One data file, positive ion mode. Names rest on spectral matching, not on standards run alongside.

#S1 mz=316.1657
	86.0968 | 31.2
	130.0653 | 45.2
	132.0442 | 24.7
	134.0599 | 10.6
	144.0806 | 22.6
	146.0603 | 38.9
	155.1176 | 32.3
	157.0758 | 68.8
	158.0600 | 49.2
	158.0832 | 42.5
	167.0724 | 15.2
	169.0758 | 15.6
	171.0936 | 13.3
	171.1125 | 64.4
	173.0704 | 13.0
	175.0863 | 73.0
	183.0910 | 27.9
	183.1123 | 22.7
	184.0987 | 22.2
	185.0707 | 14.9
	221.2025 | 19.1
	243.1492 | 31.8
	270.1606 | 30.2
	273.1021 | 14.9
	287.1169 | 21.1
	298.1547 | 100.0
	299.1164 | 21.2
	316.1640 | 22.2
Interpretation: C17H21N3O3, [M+H]+: CC(C)CC1NC(=O)C2CC3(O)c4ccccc4NC3N2C1=O or an isomer (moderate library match). Class: Organoheterocyclic compounds / Indoles and derivatives. Eluted at 185 s.
Peak assignments: m/z 86.0968 C5H12N+; m/z 130.0653 C9H8N+; m/z 132.0442 C8H6NO+; m/z 134.0599 C8H8NO+; m/z 144.0806 C10H10N+; m/z 146.0603 C9H8NO+; m/z 155.1176 C8H15N2O+; m/z 157.0758 C10H9N2+; m/z 158.0600 C10H8NO+; m/z 158.0832 C10H10N2+•; m/z 169.0758 C11H9N2+; m/z 171.1125 C8H15N2O2+; m/z 175.0863 C10H11N2O+; m/z 183.1123 C9H15N2O2+; m/z 185.0707 C11H9N2O+; m/z 243.1492 C15H19N2O+ loss of C2H3NO2; m/z 270.1606 C16H20N3O+ loss of CH2O2; m/z 298.1547 C17H20N3O2+ loss of H2O; m/z 316.1640 C17H22N3O3+ precursor

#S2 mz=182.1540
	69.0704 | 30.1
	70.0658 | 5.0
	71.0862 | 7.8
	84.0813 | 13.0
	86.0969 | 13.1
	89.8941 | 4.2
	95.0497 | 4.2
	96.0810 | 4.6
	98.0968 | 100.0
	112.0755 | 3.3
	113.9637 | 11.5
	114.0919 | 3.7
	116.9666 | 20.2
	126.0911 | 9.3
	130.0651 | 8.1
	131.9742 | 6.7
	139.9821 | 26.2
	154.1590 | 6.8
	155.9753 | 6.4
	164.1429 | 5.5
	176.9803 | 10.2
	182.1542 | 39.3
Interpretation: The ion is C11H20NO+. Possibly formed in the source. Eluted at 188 s.
Peak assignments: m/z 69.0704 C5H9+; m/z 70.0658 C4H8N+; m/z 71.0862 C5H11+; m/z 84.0813 C5H10N+ loss of C6H10O; m/z 86.0969 C5H12N+ loss of C6H8O; m/z 95.0497 C6H7O+ loss of C5H13N; m/z 96.0810 C6H10N+ loss of C5H10O; m/z 98.0968 C6H12N+ loss of C5H8O; m/z 126.0911 C7H12NO+ loss of C4H8; m/z 154.1590 C10H20N+ loss of CO; m/z 164.1429 C11H18N+ loss of H2O; m/z 182.1542 C11H20NO+ precursor

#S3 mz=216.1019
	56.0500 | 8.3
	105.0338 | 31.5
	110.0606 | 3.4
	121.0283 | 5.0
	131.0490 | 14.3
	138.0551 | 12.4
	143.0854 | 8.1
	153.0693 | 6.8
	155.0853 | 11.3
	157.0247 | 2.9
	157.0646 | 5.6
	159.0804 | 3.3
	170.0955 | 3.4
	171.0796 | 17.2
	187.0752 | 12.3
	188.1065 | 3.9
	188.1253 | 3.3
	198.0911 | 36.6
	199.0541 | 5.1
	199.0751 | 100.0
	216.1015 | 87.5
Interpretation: C13H14NO2+; most likely C13H13NO2 as [M+H]+. No structure assigned. Eluted at 179 s.
Peak assignments: m/z 56.0500 C3H6N+; m/z 105.0338 C7H5O+; m/z 121.0283 C7H5O2+ loss of C6H9N; m/z 131.0490 C9H7O+ loss of C4H7NO; m/z 138.0551 C7H8NO2+ loss of C6H6; m/z 143.0854 C11H11+ loss of C2H3NO2; m/z 153.0693 C12H9+ loss of CH5NO2; m/z 155.0853 C12H11+ loss of CH3NO2; m/z 157.0646 C11H9O+ loss of C2H5NO; m/z 187.0752 C12H11O2+ loss of CH3N; m/z 198.0911 C13H12NO+ loss of H2O; m/z 199.0751 C13H11O2+ loss of NH3; m/z 216.1015 C13H14NO2+ precursor

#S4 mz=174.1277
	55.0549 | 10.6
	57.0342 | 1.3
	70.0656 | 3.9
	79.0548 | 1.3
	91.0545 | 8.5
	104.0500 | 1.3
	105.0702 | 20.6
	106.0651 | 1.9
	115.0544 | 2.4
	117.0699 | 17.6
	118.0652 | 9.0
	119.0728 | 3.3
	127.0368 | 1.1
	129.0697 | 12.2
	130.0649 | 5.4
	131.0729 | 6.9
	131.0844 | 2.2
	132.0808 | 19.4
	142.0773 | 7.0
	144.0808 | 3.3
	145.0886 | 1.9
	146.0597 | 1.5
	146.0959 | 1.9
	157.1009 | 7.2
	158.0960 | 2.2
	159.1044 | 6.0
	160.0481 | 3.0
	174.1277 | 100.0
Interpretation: The ion is C12H16N+. Eluted at 177 s.
Peak assignments: m/z 55.0549 C4H7+; m/z 70.0656 C4H8N+; m/z 79.0548 C6H7+ loss of C6H9N; m/z 91.0545 C7H7+ loss of C5H9N; m/z 104.0500 C7H6N+ loss of C5H10; m/z 105.0702 C8H9+ loss of C4H7N; m/z 106.0651 C7H8N+ loss of C5H8; m/z 115.0544 C9H7+ loss of C3H9N; m/z 117.0699 C9H9+ loss of C3H7N; m/z 118.0652 C8H8N+ loss of C4H8; m/z 129.0697 C10H9+ loss of C2H7N; m/z 130.0649 C9H8N+ loss of C3H8; m/z 131.0729 C9H9N+•; m/z 132.0808 C9H10N+ loss of C3H6; m/z 142.0773 C11H10+•; m/z 144.0808 C10H10N+ loss of C2H6; m/z 146.0959 C10H12N+ loss of C2H4; m/z 157.1009 C12H13+ loss of NH3; m/z 158.0960 C11H12N+ loss of CH4; m/z 159.1044 C11H13N+•; m/z 174.1277 C12H16N+ precursor

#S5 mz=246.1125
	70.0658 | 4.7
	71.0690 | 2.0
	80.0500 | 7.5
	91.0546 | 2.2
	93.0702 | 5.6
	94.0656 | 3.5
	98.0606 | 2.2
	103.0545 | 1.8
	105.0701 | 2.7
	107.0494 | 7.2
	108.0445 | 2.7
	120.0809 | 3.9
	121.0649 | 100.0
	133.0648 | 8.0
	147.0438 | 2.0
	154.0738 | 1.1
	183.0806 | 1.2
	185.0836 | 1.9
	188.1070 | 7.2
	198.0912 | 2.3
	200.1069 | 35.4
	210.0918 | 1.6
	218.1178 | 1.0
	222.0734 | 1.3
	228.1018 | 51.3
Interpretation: The ion is C14H16NO3+. Eluted at 185 s.
Peak assignments: m/z 70.0658 C4H8N+; m/z 80.0500 C5H6N+; m/z 93.0702 C7H9+; m/z 107.0494 C7H7O+; m/z 121.0649 C8H9O+; m/z 133.0648 C9H9O+; m/z 188.1070 C12H14NO+ loss of C2H2O2; m/z 200.1069 C13H14NO+ loss of CH2O2; m/z 228.1018 C14H14NO2+ loss of H2O

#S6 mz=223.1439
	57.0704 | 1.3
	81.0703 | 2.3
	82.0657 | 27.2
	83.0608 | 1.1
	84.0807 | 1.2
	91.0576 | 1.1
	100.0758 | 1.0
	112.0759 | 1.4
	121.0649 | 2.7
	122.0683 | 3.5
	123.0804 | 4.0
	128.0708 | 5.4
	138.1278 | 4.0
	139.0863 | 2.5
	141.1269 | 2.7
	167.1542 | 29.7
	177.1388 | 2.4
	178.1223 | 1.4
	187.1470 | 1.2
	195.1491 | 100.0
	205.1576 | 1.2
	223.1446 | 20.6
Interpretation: The ion is C12H19N2O2+. Likely class: Carboxylic acids and derivatives. Eluted at 186 s.
Peak assignments: m/z 82.0657 C5H8N+; m/z 128.0708 C6H10NO2+ loss of C6H9N; m/z 138.1278 C9H16N+ loss of C3H3NO2; m/z 167.1542 C10H19N2+ loss of C2O2; m/z 195.1491 C11H19N2O+ loss of CO; m/z 223.1446 C12H19N2O2+ precursor

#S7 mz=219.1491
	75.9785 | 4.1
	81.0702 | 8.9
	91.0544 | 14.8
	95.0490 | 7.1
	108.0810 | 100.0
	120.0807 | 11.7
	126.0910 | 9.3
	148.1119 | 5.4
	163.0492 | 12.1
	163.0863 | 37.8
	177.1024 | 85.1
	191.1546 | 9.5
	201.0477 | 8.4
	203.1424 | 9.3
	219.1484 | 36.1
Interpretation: The ion is C13H19N2O+. Eluted at 189 s.
Peak assignments: m/z 81.0702 C6H9+; m/z 91.0544 C7H7+; m/z 95.0490 C6H7O+; m/z 108.0810 C7H10N+; m/z 120.0807 C8H10N+ loss of C5H9NO; m/z 126.0910 C7H12NO+ loss of C6H7N; m/z 148.1119 C10H14N+ loss of C3H5NO; m/z 163.0863 C9H11N2O+ loss of C4H8; m/z 177.1024 C10H13N2O+ loss of C3H6; m/z 191.1546 C12H19N2+ loss of CO; m/z 219.1484 C13H19N2O+ precursor

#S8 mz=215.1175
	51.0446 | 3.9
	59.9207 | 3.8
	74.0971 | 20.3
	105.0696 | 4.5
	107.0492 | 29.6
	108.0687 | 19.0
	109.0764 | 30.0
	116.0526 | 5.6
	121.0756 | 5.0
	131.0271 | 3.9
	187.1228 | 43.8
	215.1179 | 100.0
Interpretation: C13H15N2O+; most likely C13H14N2O as [M+H]+. No structure assigned. Eluted at 191 s.
Peak assignments: m/z 105.0696 C8H9+; m/z 107.0492 C7H7O+; m/z 108.0687 C6H8N2+•; m/z 109.0764 C6H9N2+; m/z 121.0756 C7H9N2+ loss of C6H6O; m/z 187.1228 C12H15N2+ loss of CO; m/z 215.1179 C13H15N2O+ precursor
Candidates for C13H14N2O [M+H]+, with the chance of each: 2-[(4-aminoanilino)methyl]phenol, Nc1ccc(NCc2ccccc2O)cc1 (0.21); 4-[(4-aminoanilino)methyl]phenol, Nc1ccc(NCc2ccc(O)cc2)cc1 (0.04); none of these (0.75)

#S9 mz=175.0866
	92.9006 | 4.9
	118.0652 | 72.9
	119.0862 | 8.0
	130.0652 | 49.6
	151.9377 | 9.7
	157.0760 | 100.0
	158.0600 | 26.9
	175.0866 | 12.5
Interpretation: The ion is C10H11N2O+. Possibly formed in the source. Eluted at 181 s.
Peak assignments: m/z 118.0652 C8H8N+ loss of C2H3NO; m/z 119.0862 C9H11+ loss of CN2O; m/z 130.0652 C9H8N+ loss of CH3NO; m/z 157.0760 C10H9N2+ loss of H2O; m/z 158.0600 C10H8NO+ loss of NH3; m/z 175.0866 C10H11N2O+ precursor

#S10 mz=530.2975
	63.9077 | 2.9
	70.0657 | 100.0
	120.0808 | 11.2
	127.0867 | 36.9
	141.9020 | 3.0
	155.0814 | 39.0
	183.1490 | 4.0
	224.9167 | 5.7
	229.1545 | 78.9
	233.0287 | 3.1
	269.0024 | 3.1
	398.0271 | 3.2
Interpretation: C27H40N5O6+; most likely C27H39N5O6 as [M+H]+. No structure assigned. Likely class: Polypeptides. Eluted at 184 s.
Peak assignments: m/z 70.0657 C4H8N+; m/z 120.0808 C8H10N+; m/z 127.0867 C6H11N2O+; m/z 155.0814 C7H11N2O2+; m/z 183.1490 C10H19N2O+; m/z 229.1545 C11H21N2O3+
Candidates for C27H39N5O6 [M+H]+, with the chance of each: CCC(C)C(NC(=O)C1CCCN1C(=O)C(Cc1ccccc1)NC(=O)C1CCCN1C(=O)CN)C(=O)O (0.49); CC(C)CC(NC(=O)C1CCCN1C(=O)C(Cc1ccccc1)NC(=O)C1CCCN1C(=O)CN)C(=O)O (0.21); none of these (0.30)

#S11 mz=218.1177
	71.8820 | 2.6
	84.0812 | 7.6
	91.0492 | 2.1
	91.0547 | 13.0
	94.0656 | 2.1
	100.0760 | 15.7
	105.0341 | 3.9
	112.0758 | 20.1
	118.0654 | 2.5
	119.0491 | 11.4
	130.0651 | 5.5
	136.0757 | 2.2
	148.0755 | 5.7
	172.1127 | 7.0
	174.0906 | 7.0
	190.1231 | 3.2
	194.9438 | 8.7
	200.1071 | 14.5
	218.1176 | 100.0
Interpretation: The ion is C13H16NO2+. Eluted at 193 s.
Peak assignments: m/z 84.0812 C5H10N+; m/z 91.0547 C7H7+; m/z 94.0656 C6H8N+; m/z 100.0760 C5H10NO+; m/z 105.0341 C7H5O+; m/z 112.0758 C6H10NO+; m/z 118.0654 C8H8N+; m/z 119.0491 C8H7O+ loss of C5H9NO; m/z 130.0651 C9H8N+ loss of C4H8O2; m/z 136.0757 C8H10NO+ loss of C5H6O; m/z 148.0755 C9H10NO+ loss of C4H6O; m/z 172.1127 C12H14N+ loss of CH2O2; m/z 174.0906 C11H12NO+ loss of C2H4O; m/z 190.1231 C12H16NO+ loss of CO; m/z 200.1071 C13H14NO+ loss of H2O; m/z 218.1176 C13H16NO2+ precursor

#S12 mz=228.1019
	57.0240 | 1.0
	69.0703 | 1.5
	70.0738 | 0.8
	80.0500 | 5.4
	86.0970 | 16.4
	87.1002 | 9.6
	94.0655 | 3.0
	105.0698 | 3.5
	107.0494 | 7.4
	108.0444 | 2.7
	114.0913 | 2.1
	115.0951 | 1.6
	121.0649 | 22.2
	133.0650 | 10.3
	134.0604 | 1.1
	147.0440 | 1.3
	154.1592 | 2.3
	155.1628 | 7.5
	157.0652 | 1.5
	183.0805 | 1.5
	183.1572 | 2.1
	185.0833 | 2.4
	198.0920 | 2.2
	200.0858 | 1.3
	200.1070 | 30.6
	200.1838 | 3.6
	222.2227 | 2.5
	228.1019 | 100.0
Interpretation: The ion is C14H14NO2+. Eluted at 185 s.
Peak assignments: m/z 69.0703 C5H9+; m/z 80.0500 C5H6N+; m/z 94.0655 C6H8N+; m/z 105.0698 C8H9+; m/z 107.0494 C7H7O+; m/z 108.0444 C6H6NO+; m/z 121.0649 C8H9O+; m/z 133.0650 C9H9O+ loss of C5H5NO; m/z 147.0440 C9H7O2+ loss of C5H7N; m/z 157.0652 C11H9O+ loss of C3H5NO; m/z 183.0805 C13H11O+ loss of CH3NO; m/z 198.0920 C13H12NO+ loss of CH2O; m/z 200.1070 C13H14NO+ loss of CO; m/z 228.1019 C14H14NO2+ precursor

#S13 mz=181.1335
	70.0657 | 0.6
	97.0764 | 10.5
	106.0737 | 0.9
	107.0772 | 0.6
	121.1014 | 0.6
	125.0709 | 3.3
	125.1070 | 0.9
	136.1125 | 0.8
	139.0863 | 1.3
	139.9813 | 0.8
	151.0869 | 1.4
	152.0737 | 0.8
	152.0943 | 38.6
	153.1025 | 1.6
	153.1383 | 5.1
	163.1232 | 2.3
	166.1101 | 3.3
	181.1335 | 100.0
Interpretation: The ion is C10H17N2O+. Eluted at 193 s.
Peak assignments: m/z 97.0764 C5H9N2+ loss of C5H8O; m/z 125.0709 C6H9N2O+ loss of C4H8; m/z 152.0943 C8H12N2O+•; m/z 153.1025 C8H13N2O+ loss of C2H4; m/z 153.1383 C9H17N2+ loss of CO; m/z 163.1232 C10H15N2+ loss of H2O; m/z 181.1335 C10H17N2O+ precursor

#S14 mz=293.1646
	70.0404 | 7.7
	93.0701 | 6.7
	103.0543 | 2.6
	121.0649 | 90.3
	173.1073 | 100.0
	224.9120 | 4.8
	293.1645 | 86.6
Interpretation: The ion is C19H21N2O+. Eluted at 182 s.
Peak assignments: m/z 93.0701 C7H9+; m/z 121.0649 C8H9O+; m/z 173.1073 C11H13N2+; m/z 293.1645 C19H21N2O+ precursor

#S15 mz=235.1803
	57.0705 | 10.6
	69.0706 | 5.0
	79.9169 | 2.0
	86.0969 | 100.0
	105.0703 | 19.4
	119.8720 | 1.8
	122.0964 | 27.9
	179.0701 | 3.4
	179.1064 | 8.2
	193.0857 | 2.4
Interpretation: C14H23N2O+; most likely C14H22N2O as [M+H]+. No structure assigned. Likely class: Carboxylic acids and derivatives. Eluted at 177 s.
Peak assignments: m/z 57.0705 C4H9+; m/z 69.0706 C5H9+; m/z 86.0969 C5H12N+; m/z 105.0703 C8H9+; m/z 122.0964 C8H12N+

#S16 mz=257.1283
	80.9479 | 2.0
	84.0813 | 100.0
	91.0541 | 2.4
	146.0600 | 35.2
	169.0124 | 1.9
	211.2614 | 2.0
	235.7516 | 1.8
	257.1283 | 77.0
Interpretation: The ion is C15H17N2O2+. Eluted at 190 s.
Peak assignments: m/z 84.0813 C5H10N+; m/z 146.0600 C9H8NO+; m/z 257.1283 C15H17N2O2+ precursor

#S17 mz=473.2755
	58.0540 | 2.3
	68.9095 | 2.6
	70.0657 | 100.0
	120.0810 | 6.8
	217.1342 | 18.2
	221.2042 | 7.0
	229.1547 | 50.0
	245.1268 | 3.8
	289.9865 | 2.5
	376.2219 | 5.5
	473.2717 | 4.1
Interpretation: C25H37N4O5+; most likely C25H36N4O5 as [M+H]+. No structure assigned. Likely class: Polypeptides. Eluted at 178 s.
Peak assignments: m/z 70.0657 C4H8N+; m/z 120.0810 C8H10N+; m/z 217.1342 C13H17N2O+; m/z 229.1547 C11H21N2O3+; m/z 473.2717 C25H37N4O5+ precursor
Candidates for C25H36N4O5 [M+H]+, with the chance of each: CCC(C)C(NC(=O)C1CCCN1C(=O)C(Cc1ccccc1)NC(=O)C1CCCN1)C(=O)O (in silico) (0.16); CC(C)CC(NC(=O)C1CCCN1C(=O)C(Cc1ccccc1)NC(=O)C1CCCN1)C(=O)O (in silico) (0.05); none of these (0.79)

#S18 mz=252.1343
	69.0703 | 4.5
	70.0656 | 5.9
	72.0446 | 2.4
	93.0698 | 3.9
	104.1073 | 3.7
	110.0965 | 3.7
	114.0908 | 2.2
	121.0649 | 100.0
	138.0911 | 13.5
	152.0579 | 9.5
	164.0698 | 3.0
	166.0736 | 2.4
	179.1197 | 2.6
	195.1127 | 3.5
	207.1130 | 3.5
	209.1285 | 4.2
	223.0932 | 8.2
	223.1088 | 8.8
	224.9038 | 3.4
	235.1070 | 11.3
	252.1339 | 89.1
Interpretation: Ion formula probably C12H18N3O3+. Eluted at 187 s.
Peak assignments: m/z 69.0703 C5H9+; m/z 70.0656 C4H8N+; m/z 121.0649 C8H9O+; m/z 138.0911 C8H12NO+; m/z 209.1285 C11H17N2O2+ loss of HNCO; m/z 223.1088 C11H15N2O3+ loss of CH3N; m/z 252.1339 C12H18N3O3+ precursor

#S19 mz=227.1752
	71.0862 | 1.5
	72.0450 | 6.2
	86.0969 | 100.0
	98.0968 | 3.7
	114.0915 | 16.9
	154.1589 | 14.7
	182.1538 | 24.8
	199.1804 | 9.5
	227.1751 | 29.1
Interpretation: The ion is C12H23N2O2+. Likely class: Carboxylic acids and derivatives. Eluted at 194 s.
Peak assignments: m/z 72.0450 C3H6NO+; m/z 86.0969 C5H12N+; m/z 114.0915 C6H12NO+; m/z 154.1589 C10H20N+ loss of C2H3NO2; m/z 182.1538 C11H20NO+ loss of CH3NO; m/z 199.1804 C11H23N2O+ loss of CO; m/z 227.1751 C12H23N2O2+ precursor

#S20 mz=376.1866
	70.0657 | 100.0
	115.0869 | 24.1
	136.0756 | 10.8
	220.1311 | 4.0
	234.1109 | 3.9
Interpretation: C19H26N3O5+; most likely C19H25N3O5 as [M+H]+. No structure assigned. Likely class: Carboxylic acids and derivatives. Eluted at 184 s.
Peak assignments: m/z 70.0657 C4H8N+; m/z 115.0869 C5H11N2O+; m/z 136.0756 C8H10NO+
Candidates for C19H25N3O5 [M+H]+, with the chance of each: CC(C)C(=O)C(=O)NC(Cc1ccc(O)cc1)C(=O)N1CCCC1C(N)=O (in silico) (0.14); none of these (0.86)

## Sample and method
Species: Bacillus subtilis
Instrument: Q Exactive HF
Preparation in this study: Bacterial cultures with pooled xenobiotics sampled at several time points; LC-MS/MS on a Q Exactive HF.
Study design: Bacillus subtilis and Escherichia coli cultures were exposed to a pool of four xenobiotics (sulfamethoxazole, sulfadimethoxine, cyproconazole, asulam) to look for biotransformation products. Samples were taken over a time course, with a control run at each time point.
This injection: treatment: control (no xenobiotics); method: Q Exactive HF; time: time point 9
Title: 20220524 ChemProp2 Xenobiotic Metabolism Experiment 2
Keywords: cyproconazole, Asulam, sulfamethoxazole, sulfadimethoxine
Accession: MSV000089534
